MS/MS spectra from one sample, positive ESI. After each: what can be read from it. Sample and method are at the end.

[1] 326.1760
70.0670[2.5]
94.0423[2.5]
95.0502[3.1]
98.0608[45.0] C5H8NO+
99.0650[2.1]
103.0556[30.1] C8H7+
124.0765[7.7] C7H10NO+
131.0495[100.0] C9H7O+
132.0535[12.0]
135.0462[2.9]
136.0769[4.6] C8H10NO+
137.0806[3.8]
150.0917[34.8] C9H12NO+
151.0968[4.9]
161.0605[25.5] C10H9O2+
164.1072[4.2] C10H14NO+
165.1159[52.1] C10H15NO+•
166.1178[7.2]
326.1743[8.5] C20H24NO3+ (precursor)
Interpretation: Composition C20H24NO3+; not identified further. Likely class: Benzodioxoles. RT = 6.6 min

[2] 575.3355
95.0859[4.6] C7H11+
155.0103[19.1]
173.0223[6.3] C8H6NaO3+
286.1420[4.8]
299.1626[33.3] C17H24NaO3+
300.1642[8.9]
313.2753[100.0] C19H37O3+
314.2794[28.0]
Interpretation: Composition C34H48NaO6+; not identified further. RT = 6.7 min.
Ranked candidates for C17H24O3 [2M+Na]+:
- shogaol, CCCCCC=CC(=O)CCc1ccc(O)c(OC)c1: 0.30
- other: 0.70

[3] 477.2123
131.0493[8.2] C9H7O+
137.0606[90.9] C8H9O2+
138.0634[10.2]
147.0445[12.3] C9H7O2+
151.0778[2.6]
153.0550[86.8] C8H9O3+
154.0597[7.1]
161.0608[5.0] C10H9O2+
163.0759[38.8] C10H11O2+
164.0791[2.7]
167.0732[2.4]
173.0959[2.4]
175.0765[2.7]
176.0802[3.0]
177.0948[7.0]
179.0708[100.0] C10H11O3+
180.0737[13.5]
191.1063[2.7]
193.0864[21.9] C11H13O3+
194.0887[2.6]
201.0910[4.3]
207.1014[5.1]
217.1222[13.1]
218.1260[2.6]
233.1177[4.8] C14H17O3+
357.1701[8.9] C21H25O5+
358.1715[3.1]
475.3375[3.0]
Interpretation: Likely formula C25H32O9 ([M+H]+, ion C25H33O9+). Likely class: Diarylheptanoids. RT = 5.5 min.
Ranked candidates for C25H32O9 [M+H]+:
- COc1cc(CCC(CC(CCc2cc(O)c(O)c(OC)c2)OC(C)=O)OC(C)=O)ccc1O: 0.46
- other: 0.54

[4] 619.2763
140.0705[8.9] C7H10NO2+
164.0715[15.5] C9H10NO2+
166.0863[7.0] C9H12NO2+
287.1385[12.1] C13H21NO6+•
297.1241[11.4] C17H17N2O3+
311.1398[74.4] C18H19N2O3+
312.1451[24.5]
313.1542[30.4] C15H23NO6+•
337.1184[40.8] C16H19NO7+•
338.1250[24.5] C16H20NO7+
339.1343[76.0] C16H21NO7+•
340.1381[17.3]
357.1455[14.2] C19H21N2O5+
393.9699[7.2]
452.2187[100.0] C25H30N3O5+
453.2215[31.1]
455.9884[6.9]
460.1874[25.1] C26H26N3O5+
461.1931[12.0]
475.9943[9.2]
477.9897[14.7]
478.1978[23.7] C26H28N3O6+
479.2026[11.6]
480.2114[7.9]
540.0057[34.7]
558.0171[13.9]
601.2661[23.6]
602.2692[8.8]
Interpretation: Likely formula C33H38N4O8 ([M+H]+, ion C33H39N4O8+). Likely class: Tetrapyrroles and derivatives. RT = 4.4 min.
Ranked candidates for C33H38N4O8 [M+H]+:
- C=CC1=C(C)C(Cc2[nH]c(C3c4[nH]c(CC5NC(=O)C(C)=C5CCO)c(C)c4C(=O)C3C(=O)O)c(CCC(=O)O)c2C)NC1=O (in silico): 0.17
- other: 0.83

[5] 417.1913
131.0511[6.1]
137.0600[100.0] C8H9O2+
138.0325[6.2]
138.0648[11.2]
145.0290[9.9] C9H5O2+
145.0625[3.8]
147.0451[21.2] C9H7O2+
153.0544[80.7]
154.0566[10.7]
161.0615[5.6] C10H9O2+
163.0760[24.3] C10H11O2+
177.0545[9.7]
177.0922[6.1] C11H13O2+
179.0708[64.6] C10H11O3+
180.0722[10.1]
185.0963[7.2] C13H13O+
193.0844[8.3]
203.1048[5.6]
217.1229[14.5] C14H17O2+
233.1145[6.9]
357.1739[4.6]
Interpretation: Composition C23H29O7+; not identified further. Likely class: Diarylheptanoids. RT = 5.5 min

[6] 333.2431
115.0564[2.8]
117.0709[22.1] C9H9+
118.0730[2.7]
137.0609[28.0] C8H9O2+
138.0643[2.6]
143.0483[6.0]
144.0552[2.3]
145.0650[100.0] C10H9O+
146.0676[8.8]
162.0685[29.4] C10H10O2+•
163.0746[4.0]
175.0753[6.1]
177.0914[91.9] C11H13O2+
178.0945[9.3]
189.0913[4.0]
203.1070[3.4]
Interpretation: 10-Gingerol, C21H34O4, [M+H-H2O]+, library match (level 2). SMILES CCCCCCCCCC(O)CC(=O)CCc1ccc(O)c(OC)c1 Branching and double-bond position are not determined by this spectrum. (Benzenoids / Phenols). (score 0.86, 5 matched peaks). RT = 7.3 min

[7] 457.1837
137.0555[6.6]
397.1644[20.1] C21H26NaO6+
398.1570[4.4]
457.1837[100.0] C23H30NaO8+ (precursor)
Interpretation: Composition C23H30NaO8+; not identified further. RT = 5.0 min

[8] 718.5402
95.0873[9.4]
121.1030[4.8]
137.1338[4.3] C10H17+
148.9982[55.9]
149.1357[4.2]
161.1358[5.6]
183.0408[6.5]
239.2388[6.9] C16H31O+
313.2727[7.9]
443.2537[4.4]
467.2533[5.6]
573.4875[12.2]
574.4872[4.9] C36H64NO4+
575.5043[100.0] C37H67O4+
576.5078[34.6]
577.5134[11.9]
595.4645[14.3]
596.4766[6.2]
597.4883[41.6] C32H70O7P+
598.4863[4.7]
623.4829[4.2] C37H68O5P+
Interpretation: 1-palmitoyl-2-linoleoyl-glycero-3-phosphoethanol, CCCCCC=CCC=CCCCCCCCC(=O)OC(COC(=O)CCCCCCCCCCCCCCC)COP(=O)(O)OCC or a close isomer (C39H73O8P, [M+NH4]+). Likely class: Glycerophospholipids. RT = 10.1 min.
Ranked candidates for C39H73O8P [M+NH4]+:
- 1-palmitoyl-2-linoleoyl-glycero-3-phosphoethanol, CCCCCC=CCC=CCCCCCCCC(=O)OC(COC(=O)CCCCCCCCCCCCCCC)COP(=O)(O)OCC: 0.50
- CCCCCC=CCC=CCCCCCCCC(=O)OCC(COP(=O)(O)OCC)OC(=O)CCCCCCCCCCCCCCC: 0.08
- other: 0.42

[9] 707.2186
127.0406[4.5]
145.0289[3.4]
175.0398[7.4] C10H7O3+
177.0554[43.9] C10H9O3+
178.0584[6.6]
207.0659[100.0] C11H11O4+
208.0693[14.3]
351.1089[8.0] C17H19O8+
369.1186[9.4] C17H21O9+
Interpretation: Composition C33H39O17+; not identified further. Likely class: Cinnamic acids and derivatives. RT = 4.5 min.
Ranked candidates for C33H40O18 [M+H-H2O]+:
- 2-Feruloyl-1-sinapoylgentiobiose, COc1cc(C=CC(=O)OC2C(OC(=O)C=Cc3cc(OC)c(O)c(OC)c3)OC(COC3OC(CO)C(O)C(O)C3O)C(O)C2O)ccc1O: 0.06
- Arillanin A, COc1cc(C=CC(=O)OC2C(O)C(CO)OC2(CO)OC2OC(COC(=O)C=Cc3cc(OC)c(O)c(OC)c3)C(O)C(O)C2O)ccc1O: 0.04
- COc1cc(C=CC(=O)OC2C(O)C(CO)OC(OC3(CO)OC(COC(=O)C=Cc4cc(OC)c(O)c(OC)c4)C(O)C3O)C2O)ccc1O: 0.03
- other: 0.87

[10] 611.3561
137.0604[7.0] C8H9O2+
251.0597[2.3]
264.1203[3.5]
269.0701[3.3]
314.1649[11.7]
314.6663[5.4]
317.1733[100.0] C17H26NaO4+
318.1764[18.8]
319.1790[2.4]
Interpretation: Composition C34H52NaO8+; not identified further. Likely class: Phenols. RT = 5.7 min

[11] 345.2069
131.0490[5.6] C9H7O+
148.0542[5.4]
163.0764[16.7] C10H11O2+
171.0831[5.6]
179.1085[7.5] C11H15O2+
185.0985[7.9]
187.0731[7.7]
188.0851[7.7]
197.0954[5.6]
203.1086[11.7] C13H15O2+
205.1232[86.7] C13H17O2+
206.1272[11.5]
217.1231[6.5] C14H17O2+
219.1390[15.5] C14H19O2+
225.1284[14.0] C16H17O+
229.1203[8.5]
233.1537[6.1]
243.1397[8.6] C16H19O2+
245.1541[29.9] C16H21O2+
256.1454[12.9]
257.1540[28.4] C17H21O2+
258.1572[5.3]
267.1768[11.7] C19H23O+
269.1516[5.5]
271.1691[4.7]
284.1776[5.7]
299.2012[100.0] C20H27O2+
300.2050[19.2]
Interpretation: Likely formula C21H28O4 ([M+H]+, ion C21H29O4+). Likely class: Prenol lipids. RT = 6.9 min

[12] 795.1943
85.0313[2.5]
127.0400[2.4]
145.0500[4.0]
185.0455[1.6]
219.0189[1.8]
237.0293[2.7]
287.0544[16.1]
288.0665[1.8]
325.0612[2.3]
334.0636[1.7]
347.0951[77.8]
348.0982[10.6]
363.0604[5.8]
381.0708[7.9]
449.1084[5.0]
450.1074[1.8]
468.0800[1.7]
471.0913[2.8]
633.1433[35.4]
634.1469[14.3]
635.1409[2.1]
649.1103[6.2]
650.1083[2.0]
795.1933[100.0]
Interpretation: Unassigned. RT = 2.9 min

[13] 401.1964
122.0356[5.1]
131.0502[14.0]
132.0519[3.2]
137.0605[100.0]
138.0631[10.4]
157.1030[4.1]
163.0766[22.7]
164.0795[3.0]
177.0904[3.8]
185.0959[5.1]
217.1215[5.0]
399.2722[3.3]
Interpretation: No annotation. RT = 6.0 min

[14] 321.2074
103.0551[5.8] C8H7+
117.0707[4.0] C9H9+
122.0367[4.1]
131.0490[22.5] C9H7O+
132.0520[2.8]
137.0606[100.0] C8H9O2+
138.0648[6.2]
145.0658[6.9] C10H9O+
163.0756[28.6] C10H11O2+
164.0798[2.6]
173.0972[2.2]
177.0916[7.2] C11H13O2+
Interpretation: Composition C19H29O4+; not identified further. RT = 7.1 min

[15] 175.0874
103.0536[10.4]
128.0493[5.5] C9H6N+
130.0656[100.0] C9H8N+
131.0699[17.0]
Interpretation: Likely formula C10H10N2O ([M+H]+, ion C10H11N2O+). RT = 2.7 min.
Ranked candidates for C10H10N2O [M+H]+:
- indole-3-acetamide, NC(=O)Cc1c[nH]c2ccccc12: 0.38
- other: 0.62

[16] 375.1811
103.0554[3.5]
123.0459[2.6]
131.0498[16.2] C9H7O+
132.0546[2.5]
137.0603[100.0] C8H9O2+ from *Cc1ccc(O)c(OC)c1
138.0641[5.7]
145.0658[8.6] C10H9O+
163.0741[17.9]
177.0907[7.4]
179.0713[7.6] C10H11O3+
Interpretation: Neutral formula C21H26O6 ([M+H]+); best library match Hexahydrocurcumin, SMILES COc1cc(CCC(=O)CC(O)CCc2ccc(O)c(OC)c2)ccc1O. Compound class: Phenylpropanoids and polyketides > Diarylheptanoids. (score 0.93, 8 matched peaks). RT = 4.8 min

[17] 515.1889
153.0556[30.8] C8H9O3+
175.0373[4.4] C8H8NaO3+
179.0712[27.1] C10H11O3+
180.0735[4.8]
193.0887[8.0]
233.1173[4.8]
303.1227[8.3] C15H20NaO5+
363.1205[3.6]
373.1557[4.6]
395.1506[30.5] C23H23O6+
396.1482[8.4]
455.1672[27.0]
456.1739[7.5]
515.1887[100.0] C25H32NaO10+ (precursor)
Interpretation: Likely formula C25H32O10 ([M+Na]+, ion C25H32NaO10+). Likely class: Diarylheptanoids. RT = 5.1 min.
Ranked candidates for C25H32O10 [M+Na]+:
- COc1cc(CCC(CC(CCc2cc(O)c(O)c(OC)c2)OC(C)=O)OC(C)=O)cc(O)c1O (in silico): 0.14
- COc1cc(CCC(CC(CCc2ccc(O)c(OC)c2O)OC(C)=O)OC(C)=O)cc(O)c1O: 0.11
- other: 0.75

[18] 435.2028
131.0505[7.5] C9H7O+
137.0602[100.0] C8H9O2+
138.0639[8.9]
145.0649[2.4]
147.0445[11.6] C9H7O2+
151.0780[2.8]
153.0553[70.4] C8H9O3+
154.0587[4.5]
161.0585[5.2]
163.0768[25.4] C10H11O2+
167.0706[2.6]
175.0764[3.5]
176.0835[6.6]
177.0904[4.9]
179.0712[54.6] C10H11O3+
180.0735[7.8]
185.0984[8.6]
193.0866[18.1] C11H13O3+
203.1084[2.8]
207.1045[3.0]
217.1233[14.0] C14H17O2+
233.1180[3.0]
357.1692[4.9]
Interpretation: Likely formula C23H30O8 ([M+H]+, ion C23H31O8+). Likely class: Diarylheptanoids. RT = 5.0 min

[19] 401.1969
122.0374[5.1]
129.0735[2.6]
131.0507[15.6] C9H7O+
137.0609[100.0] C8H9O2+
138.0637[5.0]
145.0680[4.4]
157.1006[2.3]
163.0760[32.2] C10H11O2+
164.0809[2.9]
177.0909[8.1]
185.0968[6.7] C13H13O+
217.1248[9.0]
218.1306[3.3]
341.1709[2.7]
Interpretation: Composition C23H29O6+; not identified further. Likely class: Diarylheptanoids. RT = 6.0 min.
Ranked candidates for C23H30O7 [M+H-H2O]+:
- COc1cc(CCC(O)CC(CCc2ccc(O)c(OC)c2)OC(C)=O)ccc1O: 0.15
- other: 0.85

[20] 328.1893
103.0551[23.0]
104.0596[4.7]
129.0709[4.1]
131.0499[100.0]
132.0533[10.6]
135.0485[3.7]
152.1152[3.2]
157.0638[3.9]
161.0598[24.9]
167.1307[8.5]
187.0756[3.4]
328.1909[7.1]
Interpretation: Unknown. RT = 6.8 min

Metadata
Source given for the study: food metagenome
Mass spectrometer: maXis
Preparation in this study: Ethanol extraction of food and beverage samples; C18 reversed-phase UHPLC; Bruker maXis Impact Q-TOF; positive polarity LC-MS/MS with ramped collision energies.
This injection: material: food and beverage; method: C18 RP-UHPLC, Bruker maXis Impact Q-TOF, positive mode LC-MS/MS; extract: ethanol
Title: Global Foodomics dataset 3500
